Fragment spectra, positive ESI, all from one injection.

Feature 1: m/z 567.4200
- '89.0602' '1.00'
- '95.0860' '0.31' [C7H11+]
- '107.0859' '0.38' [C8H11+]
- '109.1015' '0.34' [C8H13+]
- '119.0858' '0.52' [C9H11+]
- '121.1014' '0.45' [C9H13+]
- '133.0877' '0.67'
- '133.1029' '0.42'
- '135.1170' '0.40' [C10H15+]
- '145.1012' '0.41' [C11H13+]
-> C40H55O2+; most likely C40H54O2 as [M+H]+. No structure assigned. Likely class: Prenol lipids. Estimated probability 0.98. Retention 5.7 min.

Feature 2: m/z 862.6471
- '83.0861' '0.05' [C6H11+]
- '85.1017' '0.17' [C6H13+]
- '87.0446' '0.15' [C4H7O2+]
- '89.0602' '1.00' [C4H9O2+]
- '90.0636' '0.04'
- '97.1016' '0.07' [C7H13+]
- '117.0913' '0.11' [C6H13O2+]
- '131.0704' '0.04'
- '133.0860' '0.53' [C6H13O3+]
- '177.1121' '0.17' [C8H17O4+]
-> C43H92NO15+; most likely C43H88O15 as [M+NH4]+. No structure assigned. Likely class: Organooxygen compounds. Estimated probability 0.96. Retention 5.8 min.
Structure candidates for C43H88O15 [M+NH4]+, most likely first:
- CCCCCCCCCCCCCCCOCCOCCOCCOCCOCCOCCOCCOCCOCCOCCOCCOCCOCCOCCO (0.30)
- other (0.70)

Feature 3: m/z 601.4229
- '93.0703' '0.32' [C7H9+]
- '105.0703' '0.32' [C8H9+]
- '107.0859' '0.35' [C8H11+]
- '119.0858' '0.57' [C9H11+]
- '121.1015' '0.33' [C9H13+]
- '133.1013' '0.34' [C10H13+]
- '145.1012' '0.54' [C11H13+]
- '157.1012' '0.34' [C12H13+]
- '165.0910' '0.57' [C10H13O2+]
- '221.1534' '1.00' [C14H21O2+]
-> Ion formula C40H57O4+; adduct and structure open. Likely class: Prenol lipids. Estimated probability 0.98. Retention 5.8 min.

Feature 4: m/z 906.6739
- '85.1017' '0.17' [C6H13+]
- '87.0446' '0.19' [C4H7O2+]
- '89.0602' '1.00' [C4H9O2+]
- '97.1028' '0.06'
- '117.0926' '0.12'
- '131.0721' '0.05'
- '133.0860' '0.49' [C6H13O3+]
- '177.1124' '0.17' [C8H17O4+]
- '184.0733' '0.06'
- '809.5563' '0.07'
-> C45H96NO16+; most likely C45H92O16 as [M+NH4]+. No structure assigned. Estimated probability 0.93. Retention 5.8 min.
Structure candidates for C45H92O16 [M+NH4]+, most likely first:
- CCCCCCCCCCCCCCCOCCOCCOCCOCCOCCOCCOCCOCCOCCOCCOCCOCCOCCOCCOCCO (0.22)
- other (0.78)

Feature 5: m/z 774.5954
- '83.0862' '0.05' [C6H11+]
- '85.1017' '0.17' [C6H13+]
- '87.0446' '0.12' [C4H7O2+]
- '89.0602' '1.00' [C4H9O2+]
- '97.1017' '0.06' [C7H13+]
- '117.0912' '0.10' [C6H13O2+]
- '133.0860' '0.56' [C6H13O3+]
- '177.1122' '0.19' [C8H17O4+]
- '184.0733' '0.11' [C9H12O4+•]
- '677.4802' '0.10'
-> C39H84NO13+; most likely C39H80O13 as [M+NH4]+. No structure assigned. Likely class: Organooxygen compounds. Estimated probability 0.98. Retention 5.9 min.
Structure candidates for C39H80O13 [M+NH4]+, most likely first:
- CCCCCCCCCCCCCCCOCCOCCOCCOCCOCCOCCOCCOCCOCCOCCOCCOCCO (0.49)
- other (0.51)

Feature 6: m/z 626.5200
- '85.1018' '0.19' [C6H13+]
- '87.0446' '0.63' [C4H7O2+]
- '89.0603' '1.00'
- '133.0860' '0.68'
- '177.1123' '0.23'
- '283.2684' '0.12'
- '355.0693' '0.17'
- '501.3771' '0.18'
- '581.4624' '0.14' [C31H65O9+ (C2H7N lost)]
- '626.5208' '0.28' [precursor]
-> C33H72NO9+; most likely C33H68O9 as [M+NH4]+. No structure assigned. Likely class: Organooxygen compounds. Estimated probability 0.94. Retention 5.9 min.
Structure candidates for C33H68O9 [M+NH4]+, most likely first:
- CCCCCCCCCCCCCCCCCOCCOCCOCCOCCOCCOCCOCCOCCO (0.44)
- CCCCCCCCCCCCCCCOCCOCCOCCOCCOCCOCCOCCOCCOCC (0.03)
- other (0.53)

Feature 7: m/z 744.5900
- '83.0618' '0.29'
- '85.1026' '0.20'
- '89.0603' '1.00'
- '133.0861' '0.58'
- '184.0734' '0.68' [C5H15NO4P+]
- '383.1401' '0.22'
- '439.2029' '0.36'
- '495.2658' '0.60'
- '551.3282' '0.24'
- '607.3918' '0.24'
-> Lipid: PC O-34:2 (C42H82NO7P, [M+H]+). Retention 6.0 min.

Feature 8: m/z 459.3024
- '95.0495' '0.03'
- '235.0517' '0.59' [C12H12O3P+]
- '236.0552' '0.08'
- '291.1142' '0.64' [C16H20O3P+]
- '292.1174' '0.14'
- '347.1768' '1.00' [C20H28O3P+]
- '348.1803' '0.26'
- '403.2395' '0.18' [C24H36O3P+ (C4H8 lost)]
- '404.2425' '0.05'
- '447.3467' '0.02'
-> C28H44O3P+; most likely C28H43O3P as [M+H]+. No structure assigned. Likely class: Benzene and substituted derivatives. Estimated probability 0.91. Retention 6.1 min.
Structure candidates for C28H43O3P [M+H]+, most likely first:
- bis(2,4-ditert-butylphenyl) hydrogen phosphite, CC(C)(C)c1ccc(OP(O)Oc2ccc(C(C)(C)C)cc2C(C)(C)C)c(C(C)(C)C)c1 (0.49)
- bis(3,5-ditert-butylphenyl) hydrogen phosphite, CC(C)(C)c1cc(OP(O)Oc2cc(C(C)(C)C)cc(C(C)(C)C)c2)cc(C(C)(C)C)c1 (0.03)
- bis(3,4-ditert-butylphenyl) hydrogen phosphite, CC(C)(C)c1ccc(OP(O)Oc2ccc(C(C)(C)C)c(C(C)(C)C)c2)cc1C(C)(C)C (0.03)
- other (0.45)

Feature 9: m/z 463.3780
- '83.0861' '0.46' [C6H11+]
- '85.1017' '0.48' [C6H13+]
- '97.1027' '0.47'
- '125.0599' '1.00' [C7H9O2+]
- '127.0391' '0.48' [C6H7O3+]
- '127.0756' '0.59' [C7H11O2+]
- '139.0754' '0.90' [C8H11O2+]
- '167.0703' '0.57' [C9H11O3+]
- '445.3665' '0.48' [C29H49O3+ (H2O lost)]
- '463.3798' '0.44' [precursor]
-> Ion formula C29H51O4+; adduct and structure open. Estimated probability 0.99. Retention 6.2 min.

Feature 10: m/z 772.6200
- '85.1018' '0.18' [C6H13+]
- '86.0979' '0.07'
- '87.0455' '0.10'
- '89.0603' '1.00'
- '117.0925' '0.09'
- '133.0861' '0.50'
- '177.1124' '0.19'
- '184.0733' '0.52' [C5H15NO4P+]
- '219.1784' '0.07'
- '613.4619' '0.07' [C35H66O6P+]
-> Lipid: PC O-36:2 (C44H86NO7P, [M+H]+). Sum composition; the individual chains are not resolved. Retention 6.3 min.

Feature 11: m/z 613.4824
- '81.0705' '0.70' [C6H9+]
- '93.0704' '0.40' [C7H9+]
- '95.0860' '0.72' [C7H11+]
- '107.0859' '0.36' [C8H11+]
- '109.1015' '0.48' [C8H13+]
- '121.1013' '0.44' [C9H13+]
- '135.1169' '0.31' [C10H15+]
- '147.1168' '0.31' [C11H15+]
- '335.2575' '0.34' [C21H35O3+]
- '613.4824' '1.00' [precursor]
-> Ion formula C39H65O5+; adduct and structure open. Likely class: Glycerolipids. Estimated probability 1.00. Retention 6.3 min.

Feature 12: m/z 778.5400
- '86.0970' '0.21' [C5H12N+]
- '95.0871' '0.04'
- '125.0000' '0.06'
- '146.9818' '0.23' [C2H5NaO4P+]
- '184.0734' '1.00'
- '262.2531' '0.07' [C18H32N+]
- '595.4691' '0.09'
- '596.4747' '0.05'
- '719.4625' '0.06' [C39H69NaO8P+ (C3H9N lost)]
- '778.5350' '0.06' [precursor]
-> Ion formula C42H78NNaO8P+; adduct and structure open. Likely class: Glycerophospholipids. Estimated probability 0.97. Retention 6.4 min.

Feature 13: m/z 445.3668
- '81.0705' '0.42' [C6H9+]
- '83.0861' '0.40' [C6H11+]
- '85.1018' '0.59' [C6H13+]
- '95.0860' '0.50' [C7H11+]
- '97.1027' '0.34'
- '107.0871' '0.28'
- '109.1015' '0.28' [C8H13+]
- '139.0754' '1.00' [C8H11O2+]
- '149.0234' '0.37' [C8H5O3+]
- '165.0910' '0.28' [C10H13O2+]
-> Ion formula C29H49O3+; adduct and structure open. Estimated probability 0.98. Retention 6.4 min.
Structure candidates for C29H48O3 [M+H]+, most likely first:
- Cc1c(C)c2c(c(C=O)c1O)CCC(C)(CCCC(C)CCCC(C)CCCC(C)C)O2 (0.08)
- CC(=CCC1=C(C)C(=O)C2(C)OC2(C)C1=O)CCCC(C)CCCC(C)CCCC(C)C (0.04)
- other (0.88)

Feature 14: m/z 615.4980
- '81.0705' '0.54' [C6H9+]
- '93.0714' '0.29'
- '95.0860' '0.62' [C7H11+]
- '107.0871' '0.28'
- '109.1016' '0.37' [C8H13+]
- '121.1015' '0.32' [C9H13+]
- '135.1187' '0.26'
- '261.2219' '0.22' [C18H29O+]
- '337.2736' '0.27' [C21H37O3+]
- '615.4987' '1.00' [precursor]
-> Ion formula C39H67O5+; adduct and structure open. Likely class: Glycerolipids. Estimated probability 0.99. Retention 6.5 min.

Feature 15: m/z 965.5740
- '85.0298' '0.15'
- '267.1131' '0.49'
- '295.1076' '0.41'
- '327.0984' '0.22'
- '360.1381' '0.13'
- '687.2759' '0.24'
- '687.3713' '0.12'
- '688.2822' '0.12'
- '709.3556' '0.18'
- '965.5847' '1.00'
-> Unassigned. Retention 6.5 min.

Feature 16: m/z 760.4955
- '81.0705' '0.14' [C6H9+]
- '83.0861' '0.18' [C6H11+]
- '93.0704' '0.13' [C7H9+]
- '95.0871' '0.16'
- '97.1017' '0.15' [C7H13+]
- '184.0734' '1.00' [C5H15NO4P+]
- '185.0769' '0.19'
- '571.4719' '0.85' [C37H63O4+]
- '572.4753' '0.47'
- '573.4866' '0.39' [C37H65O4+]
-> The ion is best explained as C43H71NO8P+. Retention 6.6 min.

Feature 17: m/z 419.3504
- '87.0445' '0.03'
- '141.0545' '0.05' [C7H9O3+]
- '153.0547' '1.00' [C8H9O3+]
- '154.0578' '0.10'
- '419.3521' '0.30' [precursor]
-> C27H47O3+; most likely C27H46O3 as [M+H]+. No structure assigned. Estimated probability 0.91. Retention 6.6 min.
Structure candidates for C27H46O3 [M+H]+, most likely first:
- CCCCCCCCCCCCCCCCCCCCC1=CC(=O)C=C(OC)C1=O (in silico) (0.08)
- COc1c(O)cc(O)cc1CCC(C)CCCC(C)CCCC(C)CCC=C(C)C (0.04)
- other (0.88)

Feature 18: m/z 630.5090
- '79.0549' '0.19' [C6H7+]
- '81.0705' '0.42' [C6H9+]
- '93.0704' '0.29' [C7H9+]
- '95.0860' '0.38' [C7H11+]
- '107.0860' '0.19' [C8H11+]
- '109.1015' '0.24' [C8H13+]
- '121.1014' '0.23' [C9H13+]
- '135.1169' '0.18' [C10H15+]
- '335.2579' '1.00' [C21H35O3+]
- '336.2612' '0.27'
-> Level 3: DG 18:3_18:3 | C39H64O5 | [M+NH4]+. Retention 6.8 min.

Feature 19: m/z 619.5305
- '81.0705' '0.39' [C6H9+]
- '95.0861' '0.46' [C7H11+]
- '107.0870' '0.18'
- '109.1015' '0.30' [C8H13+]
- '121.1015' '0.20' [C9H13+]
- '261.2217' '0.59' [C18H29O+]
- '335.2577' '0.70' [C21H35O3+]
- '336.2610' '0.20'
- '341.3049' '1.00' [C21H41O3+]
- '342.3087' '0.28'
-> C39H71O5+; most likely C39H70O5 as [M+H]+. No structure assigned. Likely class: Glycerolipids. Estimated probability 0.96. Retention 6.9 min.

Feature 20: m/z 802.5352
- '81.0706' '0.11' [C6H9+]
- '86.0970' '0.45' [C5H12N+]
- '95.0861' '0.15' [C7H11+]
- '146.9818' '1.00' [C2H5NaO4P+]
- '619.4695' '0.46'
- '620.4728' '0.24'
- '621.4851' '0.09'
- '743.4626' '0.26' [C41H69NaO8P+ (C3H9N lost)]
- '744.4648' '0.13'
- '802.5379' '0.19' [precursor]
-> [M+Na]+ of PC 36:5, C44H78NO8P. Estimated probability 0.91. Retention 7.2 min.

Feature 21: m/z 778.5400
- '86.0970' '0.14' [C5H12N+]
- '124.9999' '0.05'
- '146.9817' '0.11' [C2H5NaO4P+]
- '184.0733' '1.00'
- '185.0767' '0.03'
- '497.3088' '0.03'
- '521.3085' '0.06'
- '522.3115' '0.03'
- '595.4694' '0.04'
- '778.5499' '0.22'
-> Ion formula C42H78NNaO8P+; adduct and structure open. Likely class: Glycerophospholipids. Estimated probability 0.97. Retention 7.2 min.

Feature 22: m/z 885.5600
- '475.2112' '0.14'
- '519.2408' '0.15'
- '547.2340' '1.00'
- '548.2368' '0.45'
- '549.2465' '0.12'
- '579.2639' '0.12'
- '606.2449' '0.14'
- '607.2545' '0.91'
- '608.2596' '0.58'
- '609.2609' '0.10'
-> Unknown. Retention 7.6 min.

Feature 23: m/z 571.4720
- '79.0549' '0.44' [C6H7+]
- '81.0705' '0.69' [C6H9+]
- '83.0862' '0.59' [C6H11+]
- '93.0704' '0.61' [C7H9+]
- '95.0861' '0.67' [C7H11+]
- '97.1017' '0.60' [C7H13+]
- '107.0860' '0.35' [C8H11+]
- '109.1015' '0.35' [C8H13+]
- '121.1015' '0.44' [C9H13+]
- '571.4725' '1.00' [precursor]
-> Ion formula probably C37H63O4+. Retention 7.8 min.

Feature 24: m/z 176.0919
- '87.0446' '1.00' [C4H7O2+ (C3H7NO2 lost)]
- '113.9641' '0.15'
- '116.0709' '0.80' [C5H10NO2+ (C2H4O2 lost)]
- '128.9510' '0.39'
- '130.0865' '0.26' [C6H12NO2+ (CH2O2 lost)]
- '131.9743' '0.19'
- '135.9455' '0.18'
- '146.9614' '0.36'
- '150.0551' '0.44'
- '153.9585' '0.16'
-> C7H14NO4+; most likely C7H13NO4 as [M+H]+. No structure assigned. Likely class: Carboxylic acids and derivatives. Estimated probability 0.97. Retention 7.9 min.

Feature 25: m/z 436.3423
- '75.9641' '0.04'
- '149.0234' '1.00' [C8H5O3+]
- '167.0363' '0.18'
- '177.1602' '0.05'
- '349.1692' '0.05'
- '373.4094' '0.05'
-> Ion formula C26H46NO4+; adduct and structure open. Likely class: Benzene and substituted derivatives. Estimated probability 0.92. Retention 8.7 min.
Structure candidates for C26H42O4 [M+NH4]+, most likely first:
- Dinonyl phthalate, CCCCCCCCCOC(=O)c1ccccc1C(=O)OCCCCCCCCC (0.20)
- 2-octadecoxycarbonylbenzoic acid, CCCCCCCCCCCCCCCCCCOC(=O)c1ccccc1C(=O)O (0.08)
- Octyl decyl phthalate, CCCCCCCCCCOC(=O)c1ccccc1C(=O)OCCCCCCCC (0.06)
- 2-(16-methylheptadecan-7-yloxycarbonyl)benzoic acid, CCCCCCC(CCCCCCCCC(C)C)OC(=O)c1ccccc1C(=O)O (0.06)
- 2-(11-methylheptadecoxycarbonyl)benzoic acid, CCCCCCC(C)CCCCCCCCCCOC(=O)c1ccccc1C(=O)O (0.04)
- other (0.56)

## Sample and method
Source: Zea mays
Mass spectrometer: Q-Exactive
Health: infected
Method: Q-Exactive LC-MS/MS
Dataset: 3D-Maize I
Keywords: Maize, Metabolomics, LC-MS/MS
MassIVE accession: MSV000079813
